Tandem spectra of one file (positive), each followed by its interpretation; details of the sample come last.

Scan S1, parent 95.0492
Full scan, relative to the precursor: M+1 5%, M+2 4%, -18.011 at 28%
strong (>30%): 95.049 [C6H7O+ (precursor)]
medium (5-30%): 51.023 [C4H3+] 53.039 [C4H5+] 77.039 [C6H5+]
weak (<5%): 65.895 67.054 [C5H7+]
Interpretation: Ion formula C6H7O+; adduct and structure open. Possibly formed in the source. (p = 1.00). Eluted at 11.9 min. Collision energy 57.

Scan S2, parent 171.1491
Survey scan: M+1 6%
strong (>30%): 55.055 [C4H7+] 72.044 [C3H6NO+] 89.071 [C3H9N2O+] 171.149 [C9H19N2O+ (precursor)]
medium (5-30%): 83.086 [C6H11+] 89.053
Interpretation: C9H19N2O+; most likely C9H18N2O as [M+H]+. No structure assigned. (p = 0.98). Eluted at 11.9 min. Collision energy 57.
Structure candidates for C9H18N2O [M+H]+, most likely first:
29% 3-Cyclohexyl-1,1-dimethylurea, CN(C)C(=O)NC1CCCCC1
71% none of these

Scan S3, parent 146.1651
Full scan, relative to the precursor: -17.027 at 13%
strong (>30%): 72.081 [C4H10N+ from *CCCCN]
medium (5-30%): 61.964 71.042 84.081 112.112 128.910 129.139 [C7H17N2+]
Interpretation: spermidine, NCCCCNCCCN; C7H19N3, [M+H]+. No standard was run. Likely class: Organonitrogen compounds. (p = 0.94). Eluted at 11.9 min. Collision energy 57.
Structure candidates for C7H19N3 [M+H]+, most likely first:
94% spermidine, NCCCCNCCCN
6% none of these

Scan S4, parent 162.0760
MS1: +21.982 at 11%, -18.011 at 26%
strong (>30%): 116.071 [C5H10NO2+]
medium (5-30%): 58.995 61.067 70.066 [C4H8N+] 72.045 [C3H6NO+] 73.029 [C3H5O2+] 88.076 [C4H10NO+] 104.907 108.946 154.990
Interpretation: C6H12NO4+; most likely C6H11NO4 as [M+H]+. No structure assigned. Likely class: Carboxylic acids and derivatives. (p = 0.95). Eluted at 12.0 min. Collision energy 57.

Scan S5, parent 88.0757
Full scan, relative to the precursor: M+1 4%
strong (>30%): 70.065 [C4H8N+] 88.076 [C4H10NO+ (precursor)]
weak (<5%): 60.081 [C3H10N+] 68.049
Interpretation: C4H10NO+; most likely C4H9NO as [M+H]+. No structure assigned. (p = 0.97). Eluted at 12.0 min. Collision energy 57.
Structure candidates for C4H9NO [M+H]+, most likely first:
22% Morpholine, C1COCCN1
6% 2-(1-Aziridinyl)ethanol, OCCN1CC1
72% none of these

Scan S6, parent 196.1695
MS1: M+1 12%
strong (>30%): 196.170 [C12H22NO+ (precursor)]
medium (5-30%): 55.054 [C4H7+] 67.054 [C5H7+] 81.070 [C6H9+]
weak (<5%): 53.039 [C4H5+] 55.018 [C3H3O+] 56.050 [C3H6N+] 69.070 [C5H9+] 70.065 [C4H8N+] 79.054 [C6H7+] 83.085 [C6H11+] 84.044 [C4H6NO+] 84.081 [C5H10N+] 91.054 [C7H7+] 93.070 [C7H9+] 95.085 [C7H11+] 97.065 [C6H9O+] 105.070 [C8H9+] 119.086 [C9H11+] 149.133 [C11H17+] 161.133 [C12H17+] 178.159 [C12H20N+]
Interpretation: C12H22NO+; most likely C12H21NO as [M+H]+. No structure assigned. (p = 0.75). Eluted at 12.0 min. Collision energy 57.
Structure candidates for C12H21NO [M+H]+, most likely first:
16% 5-[(E)-oct-1-enyl]pyrrolidin-2-one, CCCCCCC=CC1CCC(=O)N1
84% none of these

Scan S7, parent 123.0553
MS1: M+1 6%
strong (>30%): 80.049 [C5H6N+] 123.055 [C6H7N2O+ (precursor)]
medium (5-30%): 96.044 [C5H6NO+]
weak (<5%): 53.039 [C4H5+] 78.034 [C5H4N+]
Interpretation: [M+H]+, C6H6N2O, N=C(O)c1cccnc1, Nicotinamide [level 2]. Compound class: Pyridines and derivatives. Eluted at 12.0 min. Collision energy 57.

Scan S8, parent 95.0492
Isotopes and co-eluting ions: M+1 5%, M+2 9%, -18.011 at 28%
strong (>30%): 95.049 [C6H7O+ (precursor)]
medium (5-30%): 53.039 [C4H5+] 67.054 [C5H7+] 77.039 [C6H5+]
weak (<5%): 51.023 [C4H3+] 56.034 68.050 85.076
Interpretation: Ion formula C6H7O+; adduct and structure open. (p = 1.00). Eluted at 12.0 min. Collision energy 57.

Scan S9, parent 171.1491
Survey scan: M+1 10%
strong (>30%): 72.044 [C3H6NO+] 89.071 [C3H9N2O+] 171.149 [C9H19N2O+ (precursor)]
medium (5-30%): 55.055 [C4H7+] 60.039 83.086 [C6H11+] 125.097
Interpretation: C9H19N2O+; most likely C9H18N2O as [M+H]+. No structure assigned. (p = 0.89). Eluted at 12.0 min. Collision energy 57.
Structure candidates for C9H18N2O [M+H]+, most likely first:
28% 3-Cyclohexyl-1,1-dimethylurea, CN(C)C(=O)NC1CCCCC1
72% none of these

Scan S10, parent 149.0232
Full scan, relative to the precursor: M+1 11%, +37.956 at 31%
strong (>30%): 65.039 [C5H5+] 105.034 [C7H5O+] 121.028 [C7H5O2+] 149.023 [C8H5O3+ (precursor)]
Interpretation: Ion formula C8H5O3+; adduct and structure open. Possibly formed in the source. (p = 1.00). Eluted at 12.0 min. Collision energy 57.

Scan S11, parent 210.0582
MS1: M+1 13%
strong (>30%): 53.039 [C4H5+] 95.049 [C6H7O+] 105.045 141.001 [C6H5O2S+] 210.059 [C10H12NO2S+ (precursor)]
medium (5-30%): 51.023 [C4H3+] 59.049 [C3H7O+] 69.058 77.039 [C6H5+] 83.983 114.867 165.966
Interpretation: Ion formula C10H12NO2S+; adduct and structure open. Likely class: Benzene and substituted derivatives. (p = 0.98). Eluted at 12.0 min. Collision energy 57.
Structure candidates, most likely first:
30% 1-(benzenesulfonyl)pyrrolidin-2-ol, O=S(=O)(c1ccccc1)N1CCCC1O as [M+H-H2O]+
13% 1-(benzenesulfonyl)-2,5-dihydropyrrole, O=S(=O)(c1ccccc1)N1CC=CC1 as [M+H]+
57% none of these

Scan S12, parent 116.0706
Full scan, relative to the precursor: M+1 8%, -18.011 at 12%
strong (>30%): 70.065 [C4H8N+] 116.071 [C5H10NO2+ (precursor)]
medium (5-30%): 51.908 52.080 72.044 [C3H6NO+] 88.076 [C4H10NO+]
Interpretation: Ion formula C5H10NO2+; adduct and structure open. Likely class: Carboxylic acids and derivatives. (p = 1.00). Eluted at 12.0 min. Collision energy 57.
Structure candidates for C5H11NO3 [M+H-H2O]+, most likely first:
25% N,N-Bis(2-hydroxyethyl)formamide, O=CN(CCO)CCO
75% none of these

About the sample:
Instrument: Thermo Q Exactive HF hybrid Orbitrap
Run type: blank
Dataset: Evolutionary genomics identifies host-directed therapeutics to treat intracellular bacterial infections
